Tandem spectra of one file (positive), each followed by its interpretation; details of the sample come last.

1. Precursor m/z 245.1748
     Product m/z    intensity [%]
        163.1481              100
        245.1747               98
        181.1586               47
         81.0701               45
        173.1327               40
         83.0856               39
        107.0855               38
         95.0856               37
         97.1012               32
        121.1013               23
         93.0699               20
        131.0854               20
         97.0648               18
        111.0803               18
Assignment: Formula C13H24O4, ion [M+H]+. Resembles Brassylic acid (O=C(O)CCCCCCCCCCCC(=O)O) but not peak for peak; possibly an isomer. The spectrum does not place double bonds or branches. (Lipids and lipid-like molecules > Fatty Acyls). RT 8.7 min.
Fragment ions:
245.1747 = C13H25O4+ (precursor)
181.1586 = C12H21O+ loss of CH2O2 + H2O
173.1327 = C13H17+ loss of H8O4
163.1481 = C12H19+ loss of CH6O4
131.0854 = C10H11+
121.1013 = C9H13+
111.0803 = C7H11O+
107.0855 = C8H11+
97.1012 = C7H13+
97.0648 = C6H9O+
95.0856 = C7H11+
93.0699 = C7H9+
83.0856 = C6H11+
81.0701 = C6H9+

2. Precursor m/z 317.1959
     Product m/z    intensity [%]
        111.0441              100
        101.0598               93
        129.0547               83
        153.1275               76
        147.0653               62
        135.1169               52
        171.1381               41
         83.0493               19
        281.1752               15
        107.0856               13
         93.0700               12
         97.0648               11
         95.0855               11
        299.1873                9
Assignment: The ion is C16H29O6+. RT 8.5 min.
Fragment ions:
281.1752 = C16H25O4+ loss of 2 H2O
171.1381 = C10H19O2+
153.1275 = C10H17O+
147.0653 = C6H11O4+
135.1169 = C10H15+
129.0547 = C6H9O3+
111.0441 = C6H7O2+
107.0856 = C8H11+
101.0598 = C5H9O2+
97.0648 = C6H9O+
95.0855 = C7H11+
93.0700 = C7H9+
83.0493 = C5H7O+

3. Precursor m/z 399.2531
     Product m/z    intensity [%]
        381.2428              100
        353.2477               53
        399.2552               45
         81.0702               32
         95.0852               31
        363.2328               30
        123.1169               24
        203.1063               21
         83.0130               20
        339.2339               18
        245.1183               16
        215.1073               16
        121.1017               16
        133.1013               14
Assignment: The ion is C25H35O4+. RT 9.2 min.
Fragment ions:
399.2552 = C25H35O4+ (precursor)
381.2428 = C25H33O3+ loss of H2O
363.2328 = C25H31O2+ loss of 2 H2O
353.2477 = C24H33O2+ loss of CH2O2
215.1073 = C14H15O2+
203.1063 = C13H15O2+
133.1013 = C10H13+
123.1169 = C9H15+
121.1017 = C9H13+
95.0852 = C7H11+
83.0130 = C4H3O2+
81.0702 = C6H9+

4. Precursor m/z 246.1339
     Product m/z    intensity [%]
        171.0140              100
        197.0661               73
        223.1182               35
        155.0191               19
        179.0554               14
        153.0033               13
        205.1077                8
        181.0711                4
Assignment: Not annotated. RT 9.0 min.

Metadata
Source given for the study: environmental samples
Acquired on: Q Exactive
Study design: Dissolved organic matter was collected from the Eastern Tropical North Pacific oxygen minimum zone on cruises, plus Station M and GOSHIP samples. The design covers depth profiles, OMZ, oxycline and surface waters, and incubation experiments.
This injection: setting: oxycline; material: dissolved organic matter from seawater (PPL extract); method: C18 reverse phase, Q Exactive, positive ESI; extract: solid phase extraction (PPL), methanol
Title: Lab ETNP 2017 and 2018
